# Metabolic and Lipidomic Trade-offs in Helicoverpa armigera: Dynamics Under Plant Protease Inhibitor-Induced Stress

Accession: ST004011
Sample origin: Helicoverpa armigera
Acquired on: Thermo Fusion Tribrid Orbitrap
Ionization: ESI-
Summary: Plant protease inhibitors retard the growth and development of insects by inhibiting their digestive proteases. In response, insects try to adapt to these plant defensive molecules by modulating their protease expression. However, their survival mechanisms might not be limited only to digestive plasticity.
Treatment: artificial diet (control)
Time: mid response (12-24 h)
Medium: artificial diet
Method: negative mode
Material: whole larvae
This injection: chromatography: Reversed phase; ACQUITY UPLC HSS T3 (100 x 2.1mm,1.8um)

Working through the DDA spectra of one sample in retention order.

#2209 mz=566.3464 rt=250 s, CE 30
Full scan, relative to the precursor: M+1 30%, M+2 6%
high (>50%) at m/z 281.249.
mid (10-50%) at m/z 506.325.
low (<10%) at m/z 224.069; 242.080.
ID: Ion C27H53NO9P-, likely [M+HCOO]- of C26H52NO7P; structure open. Class: Glycerophospholipids. Estimated probability 0.99.
Peak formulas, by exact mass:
224.069 C7H15NO5P-
281.249 C18H33O2-
506.325 C25H49NO7P- loss of C2H4O2

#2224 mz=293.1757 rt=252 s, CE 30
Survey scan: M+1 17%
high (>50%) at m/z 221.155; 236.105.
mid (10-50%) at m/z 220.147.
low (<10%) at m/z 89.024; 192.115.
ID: The ion is best explained as C17H25O4-.
Peak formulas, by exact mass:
89.024 C3H5O3-
220.147 C14H20O2-•
221.155 C14H21O2- loss of C3H4O2
236.105 C13H16O4-•

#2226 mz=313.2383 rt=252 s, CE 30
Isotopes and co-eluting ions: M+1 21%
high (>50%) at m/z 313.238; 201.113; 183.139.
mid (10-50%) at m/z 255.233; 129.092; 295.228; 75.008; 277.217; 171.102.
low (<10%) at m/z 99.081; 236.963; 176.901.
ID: The ion is C18H33O4-. Class: Fatty Acyls. Estimated probability 1.00.
Peak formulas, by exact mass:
75.008 C2H3O3-
99.081 C6H11O-
129.092 C7H13O2-
171.102 C9H15O3-
183.139 C11H19O2-
201.113 C10H17O4-
255.233 C16H31O2- loss of C2H2O2
277.217 C18H29O2- loss of 2 H2O
295.228 C18H31O3- loss of H2O
313.238 C18H33O4- (precursor)

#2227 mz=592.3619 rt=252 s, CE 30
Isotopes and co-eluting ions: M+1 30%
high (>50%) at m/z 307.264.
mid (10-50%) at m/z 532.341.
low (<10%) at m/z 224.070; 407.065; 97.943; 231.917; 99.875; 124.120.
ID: [M+HCOO]- of LPC 20:2, C28H54NO7P (rule-based lipid annotation).
Peak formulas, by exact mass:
224.070 C7H15NO5P-
307.264 C20H35O2-
532.341 C27H51NO7P- loss of C2H4O2

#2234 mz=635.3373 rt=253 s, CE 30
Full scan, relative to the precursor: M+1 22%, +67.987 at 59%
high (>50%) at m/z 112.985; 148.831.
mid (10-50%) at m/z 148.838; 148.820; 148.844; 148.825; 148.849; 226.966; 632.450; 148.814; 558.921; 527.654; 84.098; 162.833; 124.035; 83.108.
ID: Not annotated.

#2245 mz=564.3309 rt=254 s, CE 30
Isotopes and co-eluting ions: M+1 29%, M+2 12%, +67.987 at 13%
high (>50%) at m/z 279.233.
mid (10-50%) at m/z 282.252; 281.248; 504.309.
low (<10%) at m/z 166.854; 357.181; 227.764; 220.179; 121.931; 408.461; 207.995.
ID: Level 3: LPC 18:2 | C26H50NO7P | [M+HCOO]-.
Peak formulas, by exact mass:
279.233 C18H31O2-
281.248 C18H33O2-
504.309 C25H47NO7P- loss of C2H4O2

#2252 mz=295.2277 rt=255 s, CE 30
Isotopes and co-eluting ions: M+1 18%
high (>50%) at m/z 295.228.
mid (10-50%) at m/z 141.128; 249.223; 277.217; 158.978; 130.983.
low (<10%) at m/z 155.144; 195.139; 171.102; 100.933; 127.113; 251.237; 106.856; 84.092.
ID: The ion is C18H31O3-. Class: Fatty Acyls. Estimated probability 0.96.
Peak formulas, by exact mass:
127.113 C8H15O-
141.128 C9H17O-
155.144 C10H19O-
171.102 C9H15O3-
195.139 C12H19O2-
249.223 C17H29O- loss of CH2O2
277.217 C18H29O2- loss of H2O
295.228 C18H31O3- (precursor)

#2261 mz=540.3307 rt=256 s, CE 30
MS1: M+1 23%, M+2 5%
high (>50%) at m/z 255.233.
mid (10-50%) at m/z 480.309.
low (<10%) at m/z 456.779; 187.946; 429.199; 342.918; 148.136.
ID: LPC 16:0, C24H50NO7P, [M+HCOO]-; lysophosphatidylcholine by its class-specific fragments.
Peak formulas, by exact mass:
255.233 C16H31O2-
480.309 C23H47NO7P- loss of C2H4O2

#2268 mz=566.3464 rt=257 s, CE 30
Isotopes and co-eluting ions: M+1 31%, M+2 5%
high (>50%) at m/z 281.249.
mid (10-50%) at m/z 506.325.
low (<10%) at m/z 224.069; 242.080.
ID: Ion C27H53NO9P-, likely [M+HCOO]- of C26H52NO7P; structure open. Class: Glycerophospholipids. Estimated probability 0.99.
Peak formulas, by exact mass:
224.069 C7H15NO5P-
281.249 C18H33O2-
506.325 C25H49NO7P- loss of C2H4O2

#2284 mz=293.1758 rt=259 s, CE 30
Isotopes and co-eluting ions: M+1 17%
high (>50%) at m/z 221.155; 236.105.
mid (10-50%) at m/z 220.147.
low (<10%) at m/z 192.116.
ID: Formula only (level 4): ion C17H25O4-; adduct uncertain.
Peak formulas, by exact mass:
220.147 C14H20O2-•
221.155 C14H21O2- loss of C3H4O2
236.105 C13H16O4-•

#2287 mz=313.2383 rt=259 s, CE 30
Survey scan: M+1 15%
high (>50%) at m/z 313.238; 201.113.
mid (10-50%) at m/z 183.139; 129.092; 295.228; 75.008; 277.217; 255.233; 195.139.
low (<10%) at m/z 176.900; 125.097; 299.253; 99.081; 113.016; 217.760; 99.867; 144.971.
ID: The ion is C18H33O4-. Class: Fatty Acyls. Estimated probability 1.00.
Peak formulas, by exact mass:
75.008 C2H3O3-
99.081 C6H11O-
125.097 C8H13O-
129.092 C7H13O2-
183.139 C11H19O2-
195.139 C12H19O2-
201.113 C10H17O4-
255.233 C16H31O2- loss of C2H2O2
277.217 C18H29O2- loss of 2 H2O
295.228 C18H31O3- loss of H2O
313.238 C18H33O4- (precursor)

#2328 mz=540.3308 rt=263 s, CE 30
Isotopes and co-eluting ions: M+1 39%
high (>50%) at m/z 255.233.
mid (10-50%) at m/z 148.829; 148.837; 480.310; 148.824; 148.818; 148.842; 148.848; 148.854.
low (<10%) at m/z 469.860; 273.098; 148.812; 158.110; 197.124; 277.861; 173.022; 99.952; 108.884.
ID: Lipid: LPC 16:0 (C24H50NO7P, [M+HCOO]-).
Peak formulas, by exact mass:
173.022 C3H10O6P-
255.233 C16H31O2-
480.310 C23H47NO7P- loss of C2H4O2

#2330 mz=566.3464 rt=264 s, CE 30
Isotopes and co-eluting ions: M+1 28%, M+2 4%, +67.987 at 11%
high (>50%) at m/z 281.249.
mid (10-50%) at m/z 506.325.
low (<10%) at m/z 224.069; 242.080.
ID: Level 3: LPC 18:1 | C26H52NO7P | [M+HCOO]-.
Peak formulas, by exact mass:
224.069 C7H15NO5P-
281.249 C18H33O2-
506.325 C25H49NO7P- loss of C2H4O2

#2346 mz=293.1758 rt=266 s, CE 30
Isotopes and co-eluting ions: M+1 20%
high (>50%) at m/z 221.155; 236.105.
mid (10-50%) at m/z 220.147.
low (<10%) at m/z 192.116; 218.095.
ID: Level 4: C17H25O4-.
Peak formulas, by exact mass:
220.147 C14H20O2-•
221.155 C14H21O2- loss of C3H4O2
236.105 C13H16O4-•

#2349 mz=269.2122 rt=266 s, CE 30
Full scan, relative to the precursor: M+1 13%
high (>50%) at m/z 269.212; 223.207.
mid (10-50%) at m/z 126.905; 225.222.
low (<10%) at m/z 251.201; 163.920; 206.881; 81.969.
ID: The ion is C16H29O3-. Estimated probability 1.00.
Peak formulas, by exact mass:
223.207 C15H27O- loss of CH2O2
225.222 C15H29O- loss of CO2
251.201 C16H27O2- loss of H2O
269.212 C16H29O3- (precursor)

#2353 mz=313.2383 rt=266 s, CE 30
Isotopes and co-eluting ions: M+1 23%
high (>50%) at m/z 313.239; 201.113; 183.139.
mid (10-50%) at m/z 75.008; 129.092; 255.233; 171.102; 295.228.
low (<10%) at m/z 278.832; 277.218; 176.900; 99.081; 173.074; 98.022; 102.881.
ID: The ion is C18H33O4-. Class: Fatty Acyls. Estimated probability 1.00.
Peak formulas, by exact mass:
75.008 C2H3O3-
99.081 C6H11O-
129.092 C7H13O2-
171.102 C9H15O3-
183.139 C11H19O2-
201.113 C10H17O4-
255.233 C16H31O2- loss of C2H2O2
277.218 C18H29O2- loss of 2 H2O
295.228 C18H31O3- loss of H2O
313.239 C18H33O4- (precursor)

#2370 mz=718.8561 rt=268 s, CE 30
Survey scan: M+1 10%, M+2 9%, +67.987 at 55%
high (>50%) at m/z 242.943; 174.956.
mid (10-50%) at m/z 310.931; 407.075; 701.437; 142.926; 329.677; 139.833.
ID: No annotation.

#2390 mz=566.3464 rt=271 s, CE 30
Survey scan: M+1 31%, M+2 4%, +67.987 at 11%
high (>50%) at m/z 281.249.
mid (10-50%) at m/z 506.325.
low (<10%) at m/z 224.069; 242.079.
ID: Lipid: LPC 18:1 (C26H52NO7P, [M+HCOO]-).
Peak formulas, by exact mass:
224.069 C7H15NO5P-
281.249 C18H33O2-
506.325 C25H49NO7P- loss of C2H4O2
